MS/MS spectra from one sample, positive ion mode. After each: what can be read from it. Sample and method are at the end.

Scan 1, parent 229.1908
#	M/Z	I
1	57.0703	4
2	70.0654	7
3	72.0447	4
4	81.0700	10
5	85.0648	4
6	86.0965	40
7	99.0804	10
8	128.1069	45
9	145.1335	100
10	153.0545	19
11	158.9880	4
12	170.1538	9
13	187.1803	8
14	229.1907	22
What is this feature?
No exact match. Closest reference: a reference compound, CCC(=O)NCCCCCNC(C)=O ([M+H]+ 201.1598), shifted by +28.0313 (+C2H4). So [M+H]+ of C12H24N2O2. The formula is firmer than the structure. It comes off at 171 s.
Peaks:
70.0654 C4H8N+
72.0447 C3H6NO+
85.0648 C5H9O+
86.0965 C5H12N+
128.1069 C7H14NO+
145.1335 C7H17N2O+ (C5H8O lost)
170.1538 C10H20NO+ (C2H5NO lost)
187.1803 C10H23N2O+ (C2H2O lost)
229.1907 C12H25N2O2+ precursor

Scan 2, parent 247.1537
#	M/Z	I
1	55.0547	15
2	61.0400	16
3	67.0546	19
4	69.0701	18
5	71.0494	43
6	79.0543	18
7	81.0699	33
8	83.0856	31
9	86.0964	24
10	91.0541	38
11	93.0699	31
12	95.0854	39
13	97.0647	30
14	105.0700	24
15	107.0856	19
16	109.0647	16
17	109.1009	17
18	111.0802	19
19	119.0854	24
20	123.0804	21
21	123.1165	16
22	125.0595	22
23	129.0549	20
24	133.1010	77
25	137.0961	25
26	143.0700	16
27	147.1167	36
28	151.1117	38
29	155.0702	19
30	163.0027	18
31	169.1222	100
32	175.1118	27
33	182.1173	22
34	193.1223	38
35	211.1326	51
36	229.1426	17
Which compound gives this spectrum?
Best formula C12H22O5 as [M+H]+; not identified further. It comes off at 155 s.
Peaks:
55.0547 C4H7+
67.0546 C5H7+
69.0701 C5H9+
71.0494 C4H7O+
79.0543 C6H7+
81.0699 C6H9+
83.0856 C6H11+
91.0541 C7H7+
93.0699 C7H9+
95.0854 C7H11+
97.0647 C6H9O+
105.0700 C8H9+
107.0856 C8H11+
109.0647 C7H9O+
109.1009 C8H13+
111.0802 C7H11O+
119.0854 C9H11+
123.0804 C8H11O+
123.1165 C9H15+
125.0595 C7H9O2+
129.0549 C6H9O3+
133.1010 C10H13+
137.0961 C9H13O+
143.0700 C7H11O3+
147.1167 C11H15+
151.1117 C10H15O+ (C2H8O4 lost)
169.1222 C10H17O2+ (C2H6O3 lost)
175.1118 C12H15O+ (H8O4 lost)
193.1223 C12H17O2+ (3 H2O lost)
211.1326 C12H19O3+ (2 H2O lost)
229.1426 C12H21O4+ (H2O lost)

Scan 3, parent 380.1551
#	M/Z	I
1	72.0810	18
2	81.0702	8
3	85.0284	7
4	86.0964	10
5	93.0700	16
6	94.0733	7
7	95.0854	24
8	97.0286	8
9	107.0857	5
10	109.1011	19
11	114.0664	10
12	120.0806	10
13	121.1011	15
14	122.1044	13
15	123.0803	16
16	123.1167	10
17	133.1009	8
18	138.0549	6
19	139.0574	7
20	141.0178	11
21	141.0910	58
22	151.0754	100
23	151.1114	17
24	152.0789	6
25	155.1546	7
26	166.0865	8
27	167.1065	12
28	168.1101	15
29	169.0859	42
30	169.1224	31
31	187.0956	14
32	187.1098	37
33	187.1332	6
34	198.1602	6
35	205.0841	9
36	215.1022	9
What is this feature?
Ion formula probably C15H26NO10+. It comes off at 159 s.
Peaks:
81.0702 C6H9+
85.0284 C4H5O2+
93.0700 C7H9+
95.0854 C7H11+
97.0286 C5H5O2+
107.0857 C8H11+
109.1011 C8H13+
121.1011 C9H13+
123.0803 C8H11O+
123.1167 C9H15+
133.1009 C10H13+
141.0178 C6H5O4+
141.0910 C8H13O2+
151.0754 C9H11O2+
151.1114 C10H15O+
166.0865 C9H12NO2+
167.1065 C10H15O2+
169.0859 C9H13O3+
169.1224 C10H17O2+
187.0956 C9H15O4+
187.1332 C10H19O3+

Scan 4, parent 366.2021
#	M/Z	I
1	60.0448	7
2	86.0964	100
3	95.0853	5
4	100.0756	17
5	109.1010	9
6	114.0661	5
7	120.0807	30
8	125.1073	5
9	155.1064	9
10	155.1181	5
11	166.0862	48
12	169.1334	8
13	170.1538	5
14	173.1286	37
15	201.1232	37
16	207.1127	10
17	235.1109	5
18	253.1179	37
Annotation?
Ion C18H28N3O5+, likely [M+H]+ of C18H27N3O5; structure open. It comes off at 153 s.
Peaks:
60.0448 C2H6NO+
86.0964 C5H12N+
95.0853 C7H11+
100.0756 C5H10NO+
109.1010 C8H13+
114.0661 C4H8N3O+
120.0807 C8H10N+
125.1073 C7H13N2+
155.1064 C9H15O2+
155.1181 C8H15N2O+
166.0862 C9H12NO2+
169.1334 C9H17N2O+
170.1538 C10H20NO+
173.1286 C8H17N2O2+
201.1232 C9H17N2O3+
207.1127 C11H15N2O2+
235.1109 C17H15O+
253.1179 C12H17N2O4+
Structure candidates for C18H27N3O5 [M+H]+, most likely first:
Ile-Ser-Phe, CCC(C)C(N)C(=O)NC(CO)C(=O)NC(Cc1ccccc1)C(=O)O (0.50)
Leu-Ser-Phe, CC(C)CC(N)C(=O)NC(CO)C(=O)NC(Cc1ccccc1)C(=O)O (0.12)
none of these (0.38)

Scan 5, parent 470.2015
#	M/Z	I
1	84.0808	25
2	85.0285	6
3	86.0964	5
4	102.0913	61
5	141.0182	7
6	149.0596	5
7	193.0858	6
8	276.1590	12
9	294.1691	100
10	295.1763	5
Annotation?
Ion formula probably C22H32NO10+. It comes off at 166 s.
Peaks:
84.0808 C5H10N+
85.0285 C4H5O2+
86.0964 C5H12N+
102.0913 C5H12NO+
141.0182 C6H5O4+
149.0596 C9H9O2+
193.0858 C11H13O3+
276.1590 C16H22NO3+
294.1691 C16H24NO4+
295.1763 C13H27O7+

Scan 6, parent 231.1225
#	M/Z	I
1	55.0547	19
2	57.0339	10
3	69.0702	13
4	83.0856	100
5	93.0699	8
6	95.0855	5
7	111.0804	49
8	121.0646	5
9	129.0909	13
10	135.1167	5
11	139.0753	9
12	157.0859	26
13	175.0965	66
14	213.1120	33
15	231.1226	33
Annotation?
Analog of Suberyl glycine (O=C(O)CCCCCCC(O)=NCC(=O)O); mass difference -0.9952, +CH -N. Likely C11H18O5, observed as [M+H]+. Treat the relationship as a lead only. It comes off at 158 s.
Peaks:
55.0547 C4H7+
69.0702 C5H9+
83.0856 C6H11+
93.0699 C7H9+
95.0855 C7H11+
111.0804 C7H11O+
121.0646 C8H9O+
129.0909 C7H13O2+
139.0753 C8H11O2+ (C3H8O3 lost)
157.0859 C8H13O3+ (C3H6O2 lost)
175.0965 C8H15O4+ (C3H4O lost)
213.1120 C11H17O4+ (H2O lost)
231.1226 C11H19O5+ precursor

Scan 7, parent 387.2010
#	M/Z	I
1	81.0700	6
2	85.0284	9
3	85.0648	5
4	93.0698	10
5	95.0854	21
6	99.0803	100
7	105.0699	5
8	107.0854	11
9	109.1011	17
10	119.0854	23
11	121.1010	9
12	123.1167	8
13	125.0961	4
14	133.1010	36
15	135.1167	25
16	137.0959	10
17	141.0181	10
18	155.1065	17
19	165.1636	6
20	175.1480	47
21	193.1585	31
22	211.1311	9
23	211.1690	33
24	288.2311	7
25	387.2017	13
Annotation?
The ion is C19H31O8+. It comes off at 174 s.
Peaks:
81.0700 C6H9+
85.0284 C4H5O2+
85.0648 C5H9O+
93.0698 C7H9+
95.0854 C7H11+
99.0803 C6H11O+
105.0699 C8H9+
107.0854 C8H11+
109.1011 C8H13+
119.0854 C9H11+
121.1010 C9H13+
123.1167 C9H15+
125.0961 C8H13O+
133.1010 C10H13+
135.1167 C10H15+
137.0959 C9H13O+
141.0181 C6H5O4+
155.1065 C9H15O2+
165.1636 C12H21+
175.1480 C13H19+
193.1585 C13H21O+
211.1690 C13H23O2+
387.2017 C19H31O8+ precursor

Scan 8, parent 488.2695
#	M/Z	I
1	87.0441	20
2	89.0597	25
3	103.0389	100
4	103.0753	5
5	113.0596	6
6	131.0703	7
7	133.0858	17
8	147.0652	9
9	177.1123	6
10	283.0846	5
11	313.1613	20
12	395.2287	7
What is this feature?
Ion C20H42NO12+, likely [M+NH4]+ of C20H38O12; structure open. It comes off at 179 s.
Peaks:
87.0441 C4H7O2+
89.0597 C4H9O2+
103.0389 C4H7O3+
103.0753 C5H11O2+
113.0596 C6H9O2+
131.0703 C6H11O3+
133.0858 C6H13O3+
147.0652 C6H11O4+
177.1123 C8H17O4+
395.2287 C18H35O9+ (C2H7NO3 lost)
Structure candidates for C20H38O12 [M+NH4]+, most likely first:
COC(=O)CCOCCOCCOCCOCCOCCOCCOCCOCC(=O)O (0.25)
CC(=O)OCCOCCOCCOCCOCCOCCOCCOCCOCC(=O)O (0.17)
O=CCOCCOCCOCCOCCOCCOCCOCCOCCOCC(=O)O (in silico) (0.03)
none of these (0.55)

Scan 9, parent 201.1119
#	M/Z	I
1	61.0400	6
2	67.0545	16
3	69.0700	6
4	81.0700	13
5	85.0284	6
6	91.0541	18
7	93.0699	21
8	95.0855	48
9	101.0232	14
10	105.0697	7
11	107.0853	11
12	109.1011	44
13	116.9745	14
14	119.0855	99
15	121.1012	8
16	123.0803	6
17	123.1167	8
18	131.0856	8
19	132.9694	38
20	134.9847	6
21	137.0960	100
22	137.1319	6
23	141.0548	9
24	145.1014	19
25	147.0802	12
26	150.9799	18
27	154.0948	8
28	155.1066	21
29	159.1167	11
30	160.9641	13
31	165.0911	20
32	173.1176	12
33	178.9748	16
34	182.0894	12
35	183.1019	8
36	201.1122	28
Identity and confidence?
The ion is C10H17O4+. It comes off at 177 s.
Peaks:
67.0545 C5H7+
69.0700 C5H9+
81.0700 C6H9+
85.0284 C4H5O2+
91.0541 C7H7+
93.0699 C7H9+
95.0855 C7H11+
101.0232 C4H5O3+
105.0697 C8H9+ (C2H8O4 lost)
107.0853 C8H11+ (C2H6O4 lost)
109.1011 C8H13+ (C2H4O4 lost)
119.0855 C9H11+ (CH6O4 lost)
121.1012 C9H13+ (CH4O4 lost)
123.0803 C8H11O+ (C2H6O3 lost)
123.1167 C9H15+ (CH2O4 lost)
137.0960 C9H13O+ (CH2O2 + H2O lost)
141.0548 C7H9O3+ (C3H8O lost)
147.0802 C10H11O+ (3 H2O lost)
155.1066 C9H15O2+ (CH2O2 lost)
165.0911 C10H13O2+ (2 H2O lost)
173.1176 C9H17O3+ (CO lost)
183.1019 C10H15O3+ (H2O lost)
201.1122 C10H17O4+ precursor

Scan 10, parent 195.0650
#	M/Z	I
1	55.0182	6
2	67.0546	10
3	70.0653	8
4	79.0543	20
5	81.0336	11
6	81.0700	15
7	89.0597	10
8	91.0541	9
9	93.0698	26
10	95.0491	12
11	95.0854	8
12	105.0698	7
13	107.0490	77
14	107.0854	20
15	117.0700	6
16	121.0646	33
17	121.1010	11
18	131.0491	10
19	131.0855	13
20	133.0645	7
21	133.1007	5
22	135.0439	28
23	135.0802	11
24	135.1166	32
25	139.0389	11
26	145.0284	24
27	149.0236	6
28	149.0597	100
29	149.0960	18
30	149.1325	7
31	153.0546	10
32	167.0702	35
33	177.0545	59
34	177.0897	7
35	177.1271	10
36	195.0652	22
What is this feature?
The ion is C10H11O4+. It comes off at 173 s.
Peaks:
55.0182 C3H3O+
67.0546 C5H7+
79.0543 C6H7+
81.0336 C5H5O+
81.0700 C6H9+
91.0541 C7H7+
93.0698 C7H9+
95.0491 C6H7O+
95.0854 C7H11+ (C3O4 lost)
105.0698 C8H9+ (C2H2O4 lost)
107.0490 C7H7O+ (C3H4O3 lost)
107.0854 C8H11+ (C2O4 lost)
117.0700 C9H9+ (CH2O4 lost)
121.0646 C8H9O+ (C2H2O3 lost)
131.0491 C9H7O+ (CH2O2 + H2O lost)
133.0645 C9H9O+ (CH2O3 lost)
135.0439 C8H7O2+ (C2H4O2 lost)
139.0389 C7H7O3+ (C3H4O lost)
145.0284 C9H5O2+ (CH6O2 lost)
149.0236 C8H5O3+ (C2H6O lost)
149.0597 C9H9O2+ (CH2O2 lost)
153.0546 C8H9O3+ (C2H2O lost)
167.0702 C9H11O3+ (CO lost)
177.0545 C10H9O3+ (H2O lost)
195.0652 C10H11O4+ precursor

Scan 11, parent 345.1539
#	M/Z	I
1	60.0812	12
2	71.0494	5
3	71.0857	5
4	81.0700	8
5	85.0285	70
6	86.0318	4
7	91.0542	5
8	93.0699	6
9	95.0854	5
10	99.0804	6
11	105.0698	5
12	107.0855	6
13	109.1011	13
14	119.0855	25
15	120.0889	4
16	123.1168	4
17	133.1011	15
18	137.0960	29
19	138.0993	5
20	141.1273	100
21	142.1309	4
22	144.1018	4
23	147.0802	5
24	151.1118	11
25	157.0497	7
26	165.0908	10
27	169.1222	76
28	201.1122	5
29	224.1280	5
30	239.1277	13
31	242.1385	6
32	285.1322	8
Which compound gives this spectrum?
The ion is C16H25O8+. It comes off at 174 s.
Peaks:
71.0494 C4H7O+
71.0857 C5H11+
81.0700 C6H9+
85.0285 C4H5O2+
91.0542 C7H7+
93.0699 C7H9+
95.0854 C7H11+
99.0804 C6H11O+
105.0698 C8H9+
107.0855 C8H11+
109.1011 C8H13+
119.0855 C9H11+
123.1168 C9H15+
133.1011 C10H13+
137.0960 C9H13O+
141.1273 C9H17O+
147.0802 C10H11O+
151.1118 C10H15O+
157.0497 C7H9O4+
165.0908 C10H13O2+
169.1222 C10H17O2+
201.1122 C10H17O4+
239.1277 C13H19O4+
285.1322 C14H21O6+ (C2H4O2 lost)

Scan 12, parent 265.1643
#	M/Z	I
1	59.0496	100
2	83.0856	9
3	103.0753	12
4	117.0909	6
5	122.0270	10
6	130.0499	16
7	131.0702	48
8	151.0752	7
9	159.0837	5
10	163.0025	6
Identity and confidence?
Ion C12H25O6+, likely [M+H]+ of C12H24O6; structure open. It comes off at 170 s.
Peaks:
59.0496 C3H7O+
83.0856 C6H11+
103.0753 C5H11O2+
117.0909 C6H13O2+
131.0702 C6H11O3+
151.0752 C9H11O2+
Structure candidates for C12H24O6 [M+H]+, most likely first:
2-[2-(2-hydroxypropoxy)propoxy]propyl 2-hydroxypropanoate, CC(O)COC(C)COC(C)COC(=O)C(C)O (0.09)
CC(O)COC(C)COC(C)COC(C)C(=O)O (in silico) (0.09)
none of these (0.82)

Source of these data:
Organism or sample type: Homo sapiens
Mass spectrometer: Q Exactive
Preparation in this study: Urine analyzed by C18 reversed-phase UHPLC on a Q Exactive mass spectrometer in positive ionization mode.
Clinical group: healthy
Method: C18 RP-UHPLC positive mode, Q Exactive
Material: urine
Data set: SEED Grants - - Urine
Keywords: GNPS, Urine, SEED Grants, Metabolomics
Accession: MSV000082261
